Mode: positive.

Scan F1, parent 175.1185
(60.0558,0.498)|(61.0398,0.105)|(70.0651,0.429) [C4H8N+]|(72.0807,0.055) [C4H10N+]|(84.0807,0.213)|(85.0283,0.017)|(86.0963,0.012)|(97.0284,0.030)|(112.0868,0.051) [C5H10N3+]|(114.1026,0.018) [C5H12N3+]|(115.0389,0.089)|(115.0865,0.012) [C5H11N2O+]|(116.0705,0.504) [C5H10NO2+]|(124.9373,0.016)|(126.0914,0.030)|(130.0862,0.298)|(130.0973,0.175) [C5H12N3O+]|(130.1225,0.051)|(157.1082,0.046) [C6H13N4O+]|(158.0923,0.215) [C6H12N3O2+]|(158.1174,0.015)|(175.1189,1.000) [C6H15N4O2+ (precursor)]
Assignment: Tentative: Arginine (C6H14N4O2, [M+H]+), C(=N)(N)NCCCC(N)C(=O)O, or a close isomer. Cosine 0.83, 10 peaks. It comes off at 0.6 min.

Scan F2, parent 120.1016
(56.0498,0.268) [C3H6N+]|(58.0654,0.413) [C3H8N+]|(60.0810,0.048) [C3H10N+]|(72.0808,0.021)|(74.0237,0.021)|(74.0600,1.000) [C3H8NO+]|(84.0807,0.318) [C5H10N+]|(84.9595,0.024)|(102.0548,0.095)|(102.0912,0.332) [C5H12NO+]|(120.1018,0.760) [C5H14NO2+ (precursor)]
Assignment: Likely formula C5H13NO2 ([M+H]+, ion C5H14NO2+). Estimated probability 0.97. It comes off at 0.6 min.
Ranked candidates for C5H13NO2 [M+H]+: 3-(ethylamino)propane-1,2-diol, CCNCC(O)CO: 0.16 | none of these: 0.84

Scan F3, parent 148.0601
(56.0499,0.020) [C3H6N+]|(84.0444,1.000) [C4H6NO+]|(84.0807,0.028)|(88.0392,0.042)|(102.0549,0.396) [C4H8NO2+]|(130.0498,0.388) [C5H8NO3+]|(148.0603,0.126) [C5H10NO4+ (precursor)]
Assignment: [M+H]+, C5H9NO4, NC(CCC(=O)O)C(=O)O, glutamic acid [level 2]. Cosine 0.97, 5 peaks. It comes off at 0.7 min.

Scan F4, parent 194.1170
(58.0654,0.109) [C3H8N+]|(84.0807,0.010)|(86.0964,0.007)|(130.0317,0.016)|(135.0439,0.311) [C8H7O2+]|(146.0271,0.012)|(158.0271,0.035)|(164.9846,0.008)|(175.1516,0.008)|(194.1174,1.000) [C11H16NO2+ (precursor)]
Assignment: Likely formula C11H15NO2 ([M+H]+, ion C11H16NO2+). Estimated probability 0.92. It comes off at 0.7 min.
Ranked candidates for C11H15NO2 [M+H]+: 1,3-Benzodioxolylbutanamine, CCC(N)Cc1ccc2c(c1)OCO2: 0.16 | 3-[[ethyl(methyl)amino]methyl]benzoic acid, CCN(C)Cc1cccc(C(=O)O)c1: 0.03 | CNC(C)Cc1cccc(C(=O)O)c1 (in silico): 0.03 | none of these: 0.78

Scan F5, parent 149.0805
(56.0498,0.182)|(56.9652,0.023)|(57.0338,1.000) [C3H5O+]|(59.0494,0.100) [C3H7O+]|(61.0109,0.062)|(65.0058,0.026)|(74.0059,0.360)|(74.0599,0.024)|(75.0441,0.698) [C3H7O2+]|(83.0491,0.059) [C5H7O+]|(84.0444,0.095)|(87.0441,0.270) [C4H7O2+]|(101.0597,0.057) [C5H9O2+]|(102.0008,0.134)|(102.0550,0.092)|(103.0228,0.055)|(104.0528,0.263)|(112.0280,0.366)|(112.9912,0.032)|(119.0703,0.042) [C5H11O3+]|(120.0113,0.387)|(121.0148,0.039)|(121.0334,0.130)|(130.0501,0.035)|(131.0017,0.061)|(131.0703,0.161) [C6H11O3+]|(133.0317,0.173)|(149.0812,0.189) [C6H13O4+ (precursor)]
Assignment: Ion formula C6H13O4+; adduct and structure open. Estimated probability 0.93. It comes off at 0.7 min.

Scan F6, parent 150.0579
(56.0498,0.641) [C3H6N+]|(57.0338,0.082)|(61.0109,0.196) [C2H5S+]|(74.0236,0.024) [C2H4NO2+]|(74.0600,0.050) [C3H8NO+]|(75.0440,0.049)|(87.0263,0.055) [C4H7S+]|(87.0439,0.029)|(102.0549,0.251) [C4H8NO2+]|(104.0527,1.000) [C4H10NS+]|(133.0317,0.695) [C5H9O2S+]|(150.0582,0.157) [C5H12NO2S+ (precursor)]
Assignment: Neutral formula C5H11NO2S ([M+H]+); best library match Methionine, SMILES CSCCC(N)C(=O)O. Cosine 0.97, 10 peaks. It comes off at 0.8 min.

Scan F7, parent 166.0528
(56.0498,0.186) [C3H6N+]|(57.0338,0.042)|(74.0236,1.000) [C2H4NO2+]|(74.0601,0.022) [C3H8NO+]|(75.0263,0.261)|(75.0439,0.043)|(102.0549,0.176) [C4H8NO2+]|(131.0701,0.048)|(149.0267,0.186) [C5H9O3S+]|(149.0807,0.145)|(166.0531,0.200) [C5H12NO3S+ (precursor)]
Assignment: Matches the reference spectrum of Methionine sulfoxide. Formula C5H11NO3S, ion [M+H]+, structure CS(=O)CCC(N)C(=O)O. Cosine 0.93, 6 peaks. It comes off at 0.8 min.

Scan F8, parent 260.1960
(84.0808,1.000) [C5H10N+]|(86.0964,0.145) [C5H12N+]|(88.0391,0.024)|(101.1074,0.068) [C5H13N2+]|(129.1022,0.230) [C6H13N2O+]|(130.0497,0.074) [C5H8NO3+]|(130.0864,0.060) [C6H12NO2+]|(131.0017,0.043)|(147.0764,0.172) [C5H11N2O3+]|(147.1127,0.183) [C6H15N2O2+]|(149.0122,0.138)|(166.9781,0.023)|(167.0228,0.026)|(168.9749,0.022)|(174.0217,0.022)|(184.9890,0.040)|(186.9858,0.041)|(213.1594,0.091) [C11H21N2O2+]|(214.1434,0.064) [C11H20NO3+]|(223.0491,0.088)|(229.0181,0.041)|(243.0434,0.081)|(243.1699,0.149) [C12H23N2O3+]|(246.9791,0.021)|(260.1968,0.130) [C12H26N3O3+ (precursor)]
Assignment: Likely formula C12H25N3O3 ([M+H]+, ion C12H26N3O3+). Likely class: Carboxylic acids and derivatives. Estimated probability 0.97. It comes off at 0.8 min.

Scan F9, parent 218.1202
(56.0499,0.042) [C3H6N+]|(58.0655,0.036)|(62.9903,0.037) [CH3OS+]|(70.0652,0.069) [C4H8N+]|(72.0809,0.040) [C4H10N+]|(74.0599,0.072) [C3H8NO+]|(79.0542,0.071) [C6H7+]|(81.0004,0.897) [CH5O2S+]|(81.0698,0.055) [C6H9+]|(82.0650,0.106) [C5H8N+]|(84.0811,0.032)|(93.0699,0.207) [C7H9+]|(95.0857,0.040) [C7H11+]|(96.0809,0.067) [C6H10N+]|(111.0443,0.035)|(114.0549,0.065) [C5H8NO2+]|(115.0868,0.038)|(116.0706,0.219) [C5H10NO2+]|(121.1009,0.118) [C9H13+]|(131.0013,0.119)|(138.0918,0.030)|(138.1277,0.603) [C9H16N+]|(149.0122,0.263)|(159.0766,0.086)|(167.0224,0.068)|(177.0070,0.188)|(195.0181,0.043)|(218.1214,1.000) [C10H20NO2S+ (precursor)]
Assignment: Likely formula C10H19NO2S ([M+H]+, ion C10H20NO2S+). Estimated probability 0.92. It comes off at 0.8 min.
Ranked candidates for C10H19NO2S [M+H]+: 9-methylsulfonylnonanenitrile, CS(=O)(=O)CCCCCCCCC#N: 0.46 | none of these: 0.54

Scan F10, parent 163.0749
(57.0338,0.141) [C3H5O+]|(59.0494,0.052) [C3H7O+]|(71.0492,0.135) [C4H7O+]|(74.0600,0.026)|(75.0441,0.092) [C3H7O2+]|(82.0651,0.025)|(87.0440,0.040)|(89.0597,0.142)|(91.0540,0.022)|(93.0698,0.023)|(100.0756,0.021)|(102.0548,0.056)|(105.0334,1.000) [C7H5O+]|(107.0853,0.034)|(112.9908,0.035)|(121.0646,0.047) [C8H9O+]|(121.1009,0.024)|(121.9580,0.047)|(128.0704,0.087)|(128.9506,0.047)|(131.0015,0.076)|(131.0701,0.052)|(134.0356,0.026)|(135.0321,0.054)|(135.0806,0.030)|(149.0118,0.066)|(151.9765,0.026)|(163.0753,0.557) [C10H11O2+ (precursor)]
Assignment: Ion formula C10H11O2+; adduct and structure open. Estimated probability 0.98. It comes off at 0.8 min.
Ranked candidates for C10H10O2 [M+H]+: Benzoylacetone, CC(=O)CC(=O)c1ccccc1: 0.35 | Allyl benzoate, C=CCOC(=O)c1ccccc1: 0.15 | none of these: 0.50

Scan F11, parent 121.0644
(53.0389,0.039) [C4H5+]|(75.0098,0.008)|(84.0149,0.046)|(90.0149,0.009)|(91.0541,0.202) [C7H7+]|(93.0202,0.046)|(93.0698,0.336) [C7H9+]|(95.0491,0.079) [C6H7O+]|(103.0231,0.007)|(103.0541,0.260) [C8H7+]|(105.0447,0.011)|(116.9632,0.015)|(121.0647,1.000) [C8H9O+ (precursor)]
Assignment: Ion formula C8H9O+; adduct and structure open. Estimated probability 1.00. It comes off at 0.8 min.

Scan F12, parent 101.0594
(53.0389,0.022)|(55.0545,1.000) [C4H7+]|(56.0498,0.370)|(57.0338,0.135) [C3H5O+]|(57.0531,0.029)|(58.0654,0.031)|(59.0494,0.290) [C3H7O+]|(59.0606,0.057)|(60.0446,0.038)|(72.0442,0.020)|(72.0807,0.049)|(73.0760,0.043)|(82.0651,0.033)|(83.0491,0.187) [C5H7O+]|(83.0855,0.050)|(85.0283,0.020)|(101.0597,0.360) [C5H9O2+ (precursor)]
Assignment: Likely formula C5H8O2 ([M+H]+, ion C5H9O2+). Estimated probability 0.97. It comes off at 0.8 min.
Ranked candidates for C5H8O2 [M+H]+: 5-valerolactone, O=C1CCCCO1: 0.48 | 4-pentenoic acid, C=CCCC(=O)O: 0.05 | Gamma-Valerolactone, CC1CCC(=O)O1: 0.05 | Glutaraldehyde, O=CCCCC=O: 0.03 | none of these: 0.39

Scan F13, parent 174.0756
(57.0338,0.060) [C3H5O+]|(71.0491,0.139) [C4H7O+]|(71.0857,0.031)|(82.0651,0.070) [C5H8N+]|(99.0440,0.195) [C5H7O2+]|(99.0806,0.023)|(100.0244,0.023)|(100.0390,0.021)|(114.0549,0.061) [C5H8NO2+]|(116.0705,0.035)|(128.0705,1.000) [C6H10NO2+]|(128.1066,0.031)|(132.0657,0.022)|(133.0345,0.196)|(138.0400,0.029)|(146.9737,0.054)|(148.9764,0.022)|(151.0452,0.065)|(156.0505,0.182)|(156.0650,0.041) [C7H10NO3+]|(163.9613,0.021)|(174.0766,0.153) [C7H12NO4+ (precursor)]
Assignment: Likely formula C7H11NO4 ([M+H]+, ion C7H12NO4+). Estimated probability 0.96. It comes off at 0.9 min.
Ranked candidates for C7H11NO4 [M+H]+: ACPD, NC1(C(=O)O)CCC(C(=O)O)C1: 0.10 | none of these: 0.90

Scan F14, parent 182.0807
(91.0541,0.020) [C7H7+]|(119.0491,0.138) [C8H7O+]|(123.0439,0.289) [C7H7O2+]|(126.0219,0.034)|(136.0756,1.000) [C8H10NO+]|(140.0409,0.033)|(147.0439,0.192) [C9H7O2+]|(165.0546,0.534) [C9H9O3+]|(182.0812,0.057) [C9H12NO3+ (precursor)]
Assignment: Level 2: Tyrosine | C9H11NO3 | [M+H]+ | NC(Cc1ccc(O)cc1)C(=O)O. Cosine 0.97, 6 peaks. It comes off at 0.9 min.

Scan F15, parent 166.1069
(56.0498,0.050)|(57.0338,0.178) [C3H5O+]|(59.0495,0.028)|(74.0236,0.211)|(75.0264,0.069)|(75.0441,0.235) [C3H7O2+]|(83.0492,0.032)|(87.0441,0.117) [C4H7O2+]|(93.0547,0.031)|(95.0492,0.030)|(101.0597,0.039)|(102.0548,0.035)|(119.0491,0.034)|(120.0807,0.020)|(121.0646,0.030)|(123.0440,0.137)|(124.0476,0.029)|(131.0702,0.295) [C6H11O3+]|(146.9737,0.031)|(147.0439,0.030)|(147.9763,0.026)|(149.0139,0.048)|(149.0259,0.050)|(149.0808,1.000) [C6H13O4+]
Assignment: Ion formula C6H16NO4+; adduct and structure open. Estimated probability 0.99. It comes off at 1.1 min.

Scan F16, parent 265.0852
(57.0702,0.019)|(81.0697,0.013)|(109.1013,0.011)|(121.1013,0.009)|(123.0231,0.015)|(132.0770,0.046)|(135.0235,0.065)|(153.0337,0.012)|(161.0389,0.018)|(164.9839,0.029)|(173.0392,0.036)|(191.0492,0.146)|(209.0599,0.449) [C14H9O2+]|(217.0650,0.033) [C16H9O+]|(219.0550,0.010)|(229.0647,0.037) [C17H9O+]|(235.0754,0.220) [C16H11O2+]|(237.0655,0.010)|(246.9794,0.013)|(247.0755,0.267) [C17H11O2+]|(265.0859,1.000) [C17H13O3+ (precursor)]
Assignment: The ion is best explained as C17H13O3+. It comes off at 1.1 min.

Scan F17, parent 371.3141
(57.0703,0.225) [C4H9+]|(71.0856,0.272) [C5H11+]|(73.0470,0.056)|(91.0572,0.098)|(101.0597,0.580) [C5H9O2+]|(111.0441,0.539) [C6H7O2+]|(129.0545,1.000) [C6H9O3+]|(147.0650,0.550) [C6H11O4+]|(366.4046,0.060)
Assignment: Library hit: Di(2-ethylhexyl) adipate; C22H42O4; [M+H]+; CCCCC(CC)COC(=O)CCCCC(=O)OCC(CC)CCCC. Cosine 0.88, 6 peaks. It comes off at 1.1 min.

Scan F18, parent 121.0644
(53.0390,0.039) [C4H5+]|(55.0182,0.007)|(84.0149,0.059)|(90.0148,0.010)|(91.0542,0.192) [C7H7+]|(93.0202,0.055)|(93.0698,0.333) [C7H9+]|(95.0491,0.074) [C6H7O+]|(99.0203,0.009)|(103.0541,0.258) [C8H7+]|(105.0446,0.012)|(112.0282,0.007)|(116.9631,0.007)|(121.0647,1.000) [C8H9O+ (precursor)]
Assignment: Ion formula C8H9O+; adduct and structure open. Estimated probability 1.00. It comes off at 1.3 min.

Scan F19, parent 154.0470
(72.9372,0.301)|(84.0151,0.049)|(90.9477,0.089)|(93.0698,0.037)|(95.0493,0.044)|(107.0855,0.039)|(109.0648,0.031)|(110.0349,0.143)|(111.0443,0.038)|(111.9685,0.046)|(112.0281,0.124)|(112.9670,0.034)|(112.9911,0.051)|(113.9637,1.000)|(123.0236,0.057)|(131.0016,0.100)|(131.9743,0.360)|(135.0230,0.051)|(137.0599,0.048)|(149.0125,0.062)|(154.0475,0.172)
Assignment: Unassigned. It comes off at 1.4 min.

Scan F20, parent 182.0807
(57.0338,0.030)|(59.0494,0.022)|(71.0492,0.031)|(75.0442,0.023)|(89.0596,0.030)|(91.0541,0.026) [C7H7+]|(112.0280,0.020)|(113.9637,0.039)|(119.0491,0.134) [C8H7O+]|(123.0440,0.271) [C7H7O2+]|(136.0756,1.000) [C8H10NO+]|(140.0411,0.072)|(147.0440,0.175) [C9H7O2+]|(154.0727,0.021)|(164.9844,0.025)|(165.0546,0.542) [C9H9O3+]|(182.0813,0.054) [C9H12NO3+ (precursor)]
Assignment: C9H11NO3, seen as [M+H]+. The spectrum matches Tyrosine, NC(Cc1ccc(O)cc1)C(=O)O (MSI level 2). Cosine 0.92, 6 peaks. It comes off at 1.4 min.

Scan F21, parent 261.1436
(84.0807,0.773) [C5H10N+]|(85.0842,0.070)|(86.0964,0.806) [C5H12N+]|(88.0392,0.137) [C3H6NO2+]|(115.0367,0.093)|(128.0705,1.000) [C6H10NO2+]|(129.1021,0.172) [C6H13N2O+]|(130.0500,0.083) [C5H8NO3+]|(130.0865,0.064) [C6H12NO2+]|(131.0013,0.058)|(147.0763,0.111) [C5H11N2O3+]|(147.1129,0.156) [C6H15N2O2+]|(148.0606,0.107) [C5H10NO4+]|(149.0121,0.180)|(168.9749,0.027)|(173.0920,0.292) [C7H13N2O3+]|(174.0220,0.112)|(186.9859,0.087)|(188.0229,0.084)|(191.1028,0.258) [C7H15N2O4+]|(197.0370,0.029)|(198.1118,0.063) [C10H16NO3+]|(206.0340,0.027)|(215.0483,0.051)|(223.0487,0.065)|(243.0431,0.329)|(243.1703,0.062)|(261.1432,0.099) [C11H21N2O5+ (precursor)]
Assignment: Likely formula C11H20N2O5 ([M+H]+, ion C11H21N2O5+). Estimated probability 0.93. It comes off at 1.6 min.
Ranked candidates for C11H20N2O5 [M+H]+: CCCC(=O)NC(CCCC(N)C(=O)O)C(=O)O (in silico): 0.21 | none of these: 0.79

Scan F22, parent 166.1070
(57.0338,0.735) [C3H5O+]|(60.0810,0.048)|(75.0441,0.839) [C3H7O2+]|(83.0604,0.070)|(84.9598,0.342)|(87.0439,0.184) [C4H7O2+]|(93.0547,0.228) [C3H9O3+]|(95.0856,0.067)|(107.0489,0.175)|(119.0490,0.057)|(119.0854,0.057)|(120.0808,0.726)|(121.0648,0.195)|(123.0440,0.228)|(124.0476,0.077)|(124.9560,0.069)|(125.9535,0.415)|(125.9865,0.051)|(126.0226,0.059)|(131.0017,0.086)|(131.0482,0.052)|(131.0703,0.373) [C6H11O3+]|(137.0957,0.057)|(138.0553,0.049)|(142.9673,0.161)|(149.0119,0.295)|(149.0229,0.065)|(149.0808,1.000) [C6H13O4+]
Assignment: Ion formula C6H16NO4+; adduct and structure open. Estimated probability 0.98. It comes off at 1.6 min.

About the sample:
Sample origin: Panthera pardus
MS platform: Q Exactive
Study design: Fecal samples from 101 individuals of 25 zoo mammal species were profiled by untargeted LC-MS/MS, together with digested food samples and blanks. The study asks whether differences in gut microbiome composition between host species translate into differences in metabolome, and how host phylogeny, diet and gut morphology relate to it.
Method: LC-MS/MS, Q Exactive, DDA
Extract: 50% methanol
Material: feces
Data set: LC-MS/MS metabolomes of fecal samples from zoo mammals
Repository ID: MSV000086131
